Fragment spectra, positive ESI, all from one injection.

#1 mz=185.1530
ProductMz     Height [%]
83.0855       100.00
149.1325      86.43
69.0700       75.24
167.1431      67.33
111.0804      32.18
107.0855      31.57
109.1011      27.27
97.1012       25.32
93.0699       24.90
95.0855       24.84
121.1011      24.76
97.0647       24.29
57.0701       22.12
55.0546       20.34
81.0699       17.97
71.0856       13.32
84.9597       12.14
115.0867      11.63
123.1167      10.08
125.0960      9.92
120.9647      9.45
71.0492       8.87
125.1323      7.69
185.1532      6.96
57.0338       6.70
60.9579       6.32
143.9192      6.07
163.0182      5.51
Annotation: [M+H]+ of C11H20O2. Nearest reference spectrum delta-Undecalactone, CCCCCCC1CCCC(=O)O1; the fit is partial, so an isomer is as likely. Alternative with the same formula: gamma-Undecalactone (CCCCCCCC1CCC(=O)O1). Compound class: Organoheterocyclic compounds > Lactones. Elutes at 5.0 min.
Fragment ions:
m/z 185.1532 C11H21O2+ precursor
m/z 167.1431 C11H19O+ (H2O lost)
m/z 149.1325 C11H17+ (2 H2O lost)
m/z 125.0960 C8H13O+ (C3H8O lost)
m/z 123.1167 C9H15+ (C2H6O2 lost)
m/z 121.1011 C9H13+ (C2H8O2 lost)
m/z 111.0804 C7H11O+ (C4H10O lost)
m/z 109.1011 C8H13+ (C3H8O2 lost)
m/z 107.0855 C8H11+ (C3H10O2 lost)
m/z 97.0647 C6H9O+ (C5H12O lost)
m/z 95.0855 C7H11+ (C4H10O2 lost)
m/z 93.0699 C7H9+ (C4H12O2 lost)
m/z 83.0855 C6H11+ (C5H10O2 lost)
m/z 81.0699 C6H9+ (C5H12O2 lost)

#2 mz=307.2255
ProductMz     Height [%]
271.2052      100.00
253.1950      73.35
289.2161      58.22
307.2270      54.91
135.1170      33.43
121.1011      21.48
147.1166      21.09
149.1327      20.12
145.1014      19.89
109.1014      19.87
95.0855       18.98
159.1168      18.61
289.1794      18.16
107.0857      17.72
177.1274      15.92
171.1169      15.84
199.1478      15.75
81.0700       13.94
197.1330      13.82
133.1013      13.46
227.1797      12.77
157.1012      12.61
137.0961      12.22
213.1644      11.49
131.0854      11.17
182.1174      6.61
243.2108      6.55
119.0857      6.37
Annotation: Likely formula C19H30O3 ([M+H]+, ion C19H31O3+). Estimated probability 0.88. Elutes at 5.1 min.
Fragment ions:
m/z 307.2270 C19H31O3+ precursor
m/z 289.2161 C19H29O2+ (H2O lost)
m/z 271.2052 C19H27O+ (2 H2O lost)
m/z 253.1950 C19H25+ (3 H2O lost)
m/z 243.2108 C18H27+ (CH2O2 + H2O lost)
m/z 227.1797 C17H23+ (C2H8O3 lost)
m/z 213.1644 C16H21+ (C3H10O3 lost)
m/z 177.1274 C12H17O+ (C7H14O2 lost)
m/z 159.1168 C12H15+ (C7H16O3 lost)
m/z 157.1012 C12H13+ (C7H18O3 lost)
m/z 149.1327 C11H17+ (C8H14O3 lost)
m/z 147.1166 C11H15+ (C8H16O3 lost)
m/z 145.1014 C11H13+ (C8H18O3 lost)
m/z 137.0961 C9H13O+ (C10H18O2 lost)
m/z 135.1170 C10H15+ (C9H16O3 lost)
m/z 133.1013 C10H13+ (C9H18O3 lost)
m/z 131.0854 C10H11+ (C9H20O3 lost)
m/z 121.1011 C9H13+ (C10H18O3 lost)
m/z 119.0857 C9H11+ (C10H20O3 lost)
m/z 109.1014 C8H13+ (C11H18O3 lost)
m/z 107.0857 C8H11+
m/z 95.0855 C7H11+
m/z 81.0700 C6H9+

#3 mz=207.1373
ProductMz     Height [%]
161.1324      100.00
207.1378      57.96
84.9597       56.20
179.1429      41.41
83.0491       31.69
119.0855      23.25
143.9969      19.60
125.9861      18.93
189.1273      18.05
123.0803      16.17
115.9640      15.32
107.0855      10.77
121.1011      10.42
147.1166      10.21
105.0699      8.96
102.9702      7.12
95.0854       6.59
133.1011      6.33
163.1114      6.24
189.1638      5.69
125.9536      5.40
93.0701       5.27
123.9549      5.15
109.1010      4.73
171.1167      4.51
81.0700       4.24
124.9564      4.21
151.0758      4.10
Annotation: Ion formula C13H19O2+; adduct and structure open. Estimated probability 1.00. Elutes at 5.0 min.
Fragment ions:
m/z 207.1378 C13H19O2+ precursor
m/z 189.1273 C13H17O+ (H2O lost)
m/z 179.1429 C12H19O+ (CO lost)
m/z 171.1167 C13H15+ (2 H2O lost)
m/z 163.1114 C11H15O+ (C2H4O lost)
m/z 161.1324 C12H17+ (CH2O2 lost)
m/z 151.0758 C9H11O2+ (C4H8 lost)
m/z 147.1166 C11H15+ (C2H4O2 lost)
m/z 133.1011 C10H13+ (C3H6O2 lost)
m/z 123.0803 C8H11O+ (C5H8O lost)
m/z 121.1011 C9H13+ (C4H6O2 lost)
m/z 119.0855 C9H11+ (C4H8O2 lost)
m/z 109.1010 C8H13+ (C5H6O2 lost)
m/z 107.0855 C8H11+ (C5H8O2 lost)
m/z 105.0699 C8H9+ (C5H10O2 lost)
m/z 95.0854 C7H11+ (C6H8O2 lost)
m/z 93.0701 C7H9+ (C6H10O2 lost)
m/z 83.0491 C5H7O+ (C8H12O lost)
m/z 81.0700 C6H9+ (C7H10O2 lost)

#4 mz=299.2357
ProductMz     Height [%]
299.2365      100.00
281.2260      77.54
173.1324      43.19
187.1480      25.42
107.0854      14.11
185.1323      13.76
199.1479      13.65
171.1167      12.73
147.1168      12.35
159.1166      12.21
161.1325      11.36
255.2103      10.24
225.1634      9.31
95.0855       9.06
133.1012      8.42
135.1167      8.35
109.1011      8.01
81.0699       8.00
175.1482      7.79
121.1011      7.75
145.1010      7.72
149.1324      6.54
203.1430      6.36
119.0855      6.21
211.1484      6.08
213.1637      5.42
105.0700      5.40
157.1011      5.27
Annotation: Ion formula C21H31O+; adduct and structure open. Likely class: Steroids and steroid derivatives. Estimated probability 1.00. Elutes at 5.1 min.
Fragment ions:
m/z 299.2365 C21H31O+ precursor
m/z 281.2260 C21H29+ (H2O lost)
m/z 255.2103 C19H27+ (C2H4O lost)
m/z 225.1634 C17H21+ (C4H10O lost)
m/z 213.1637 C16H21+ (C5H10O lost)
m/z 211.1484 C16H19+ (C5H12O lost)
m/z 203.1430 C14H19O+ (C7H12 lost)
m/z 199.1479 C15H19+ (C6H12O lost)
m/z 187.1480 C14H19+ (C7H12O lost)
m/z 185.1323 C14H17+ (C7H14O lost)
m/z 175.1482 C13H19+ (C8H12O lost)
m/z 173.1324 C13H17+ (C8H14O lost)
m/z 171.1167 C13H15+ (C8H16O lost)
m/z 161.1325 C12H17+ (C9H14O lost)
m/z 159.1166 C12H15+ (C9H16O lost)
m/z 157.1011 C12H13+ (C9H18O lost)
m/z 149.1324 C11H17+ (C10H14O lost)
m/z 147.1168 C11H15+ (C10H16O lost)
m/z 145.1010 C11H13+ (C10H18O lost)
m/z 135.1167 C10H15+ (C11H16O lost)
m/z 133.1012 C10H13+ (C11H18O lost)
m/z 121.1011 C9H13+ (C12H18O lost)
m/z 119.0855 C9H11+ (C12H20O lost)
m/z 109.1011 C8H13+ (C13H18O lost)
m/z 107.0854 C8H11+ (C13H20O lost)
m/z 105.0700 C8H9+ (C13H22O lost)
m/z 95.0855 C7H11+
m/z 81.0699 C6H9+

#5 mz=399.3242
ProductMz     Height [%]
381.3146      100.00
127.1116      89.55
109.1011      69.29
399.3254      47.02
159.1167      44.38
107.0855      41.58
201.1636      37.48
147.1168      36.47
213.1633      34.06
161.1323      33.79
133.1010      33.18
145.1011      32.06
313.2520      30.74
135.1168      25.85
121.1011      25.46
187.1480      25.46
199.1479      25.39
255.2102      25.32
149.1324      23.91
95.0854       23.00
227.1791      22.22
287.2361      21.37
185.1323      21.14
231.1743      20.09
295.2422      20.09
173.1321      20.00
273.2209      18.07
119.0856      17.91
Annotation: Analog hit: 24-oxocholesterol (LMST01010133) | CC(C)C(=O)CCC(C)C1CCC2C3CC=C4CC(O)CCC4(C)C3CCC12C | [M+H-H2O]+ | delta +15.9949 | +O. Ion formula C27H43O2+. Suggests an extra oxygen (hydroxylated or oxidized form). The link is tentative. Elutes at 5.1 min.
Fragment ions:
m/z 399.3254 C27H43O2+ precursor
m/z 381.3146 C27H41O+ (H2O lost)
m/z 313.2520 C22H33O+ (C5H10O lost)
m/z 255.2102 C19H27+ (C8H16O2 lost)
m/z 231.1743 C16H23O+ (C11H20O lost)
m/z 213.1633 C16H21+ (C11H22O2 lost)
m/z 201.1636 C15H21+ (C12H22O2 lost)
m/z 199.1479 C15H19+
m/z 187.1480 C14H19+
m/z 185.1323 C14H17+
m/z 173.1321 C13H17+
m/z 161.1323 C12H17+
m/z 159.1167 C12H15+
m/z 149.1324 C11H17+
m/z 147.1168 C11H15+
m/z 145.1011 C11H13+
m/z 135.1168 C10H15+
m/z 133.1010 C10H13+
m/z 127.1116 C8H15O+
m/z 121.1011 C9H13+
m/z 119.0856 C9H11+
m/z 109.1011 C8H13+
m/z 107.0855 C8H11+
m/z 95.0854 C7H11+

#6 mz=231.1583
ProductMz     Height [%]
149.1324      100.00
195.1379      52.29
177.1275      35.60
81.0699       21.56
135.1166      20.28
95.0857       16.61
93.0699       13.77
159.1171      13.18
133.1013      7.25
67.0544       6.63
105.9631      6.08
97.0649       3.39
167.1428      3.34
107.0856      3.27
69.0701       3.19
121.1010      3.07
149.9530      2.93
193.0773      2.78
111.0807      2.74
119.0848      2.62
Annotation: Ion formula C12H23O4+; adduct and structure open. Estimated probability 0.92. Elutes at 5.0 min.
Candidates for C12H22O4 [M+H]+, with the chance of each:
Dodecanedioic acid, O=C(O)CCCCCCCCCCC(=O)O, p=10%
none of these, p=90%
Fragment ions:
m/z 195.1379 C12H19O2+ (2 H2O lost)
m/z 177.1275 C12H17O+ (3 H2O lost)
m/z 159.1171 C12H15+ (H8O4 lost)
m/z 149.1324 C11H17+ (CH6O4 lost)
m/z 135.1166 C10H15+ (C2H8O4 lost)
m/z 133.1013 C10H13+ (C2H10O4 lost)
m/z 95.0857 C7H11+ (C5H12O4 lost)
m/z 93.0699 C7H9+ (C5H14O4 lost)
m/z 81.0699 C6H9+ (C6H14O4 lost)
m/z 67.0544 C5H7+ (C7H16O4 lost)

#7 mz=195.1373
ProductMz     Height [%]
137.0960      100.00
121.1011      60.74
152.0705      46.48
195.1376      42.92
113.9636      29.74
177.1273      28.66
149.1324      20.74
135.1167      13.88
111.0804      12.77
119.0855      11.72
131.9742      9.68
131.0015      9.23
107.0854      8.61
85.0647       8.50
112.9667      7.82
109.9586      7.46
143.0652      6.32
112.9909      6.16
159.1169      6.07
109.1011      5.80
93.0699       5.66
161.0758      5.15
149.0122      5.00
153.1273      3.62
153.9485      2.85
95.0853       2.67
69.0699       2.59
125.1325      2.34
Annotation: Ion formula C12H19O2+; adduct and structure open. Estimated probability 1.00. Elutes at 5.1 min.
Candidates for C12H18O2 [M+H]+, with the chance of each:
3,4,4-trimethyl-5-(2-oxopropyl)cyclohex-2-en-1-one, CC(=O)CC1CC(=O)C=C(C)C1(C)C, p=11%
7,7-dimethyl-1-(2-oxopropyl)bicyclo[2.2.1]heptan-2-one, CC(=O)CC12CCC(CC1=O)C2(C)C, p=7%
none of these, p=82%
Fragment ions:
m/z 195.1376 C12H19O2+ precursor
m/z 177.1273 C12H17O+ (H2O lost)
m/z 159.1169 C12H15+ (2 H2O lost)
m/z 149.1324 C11H17+ (CH2O2 lost)
m/z 137.0960 C9H13O+ (C3H6O lost)
m/z 135.1167 C10H15+ (C2H4O2 lost)
m/z 121.1011 C9H13+ (C3H6O2 lost)
m/z 119.0855 C9H11+ (C3H8O2 lost)
m/z 111.0804 C7H11O+ (C5H8O lost)
m/z 109.1011 C8H13+ (C4H6O2 lost)
m/z 107.0854 C8H11+ (C4H8O2 lost)
m/z 93.0699 C7H9+ (C5H10O2 lost)
m/z 85.0647 C5H9O+ (C7H10O lost)

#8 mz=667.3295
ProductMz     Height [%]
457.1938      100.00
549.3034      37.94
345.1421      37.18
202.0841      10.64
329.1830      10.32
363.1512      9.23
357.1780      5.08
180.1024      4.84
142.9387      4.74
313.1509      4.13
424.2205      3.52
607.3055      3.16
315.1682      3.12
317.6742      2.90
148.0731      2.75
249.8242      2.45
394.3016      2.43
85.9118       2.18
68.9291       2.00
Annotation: Unassigned. Elutes at 5.0 min.

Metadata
Species: Felis chaus
Mass spectrometer: Q Exactive
Material: feces
Extract: 50% methanol
Method: LC-MS/MS, Q Exactive, DDA
Study: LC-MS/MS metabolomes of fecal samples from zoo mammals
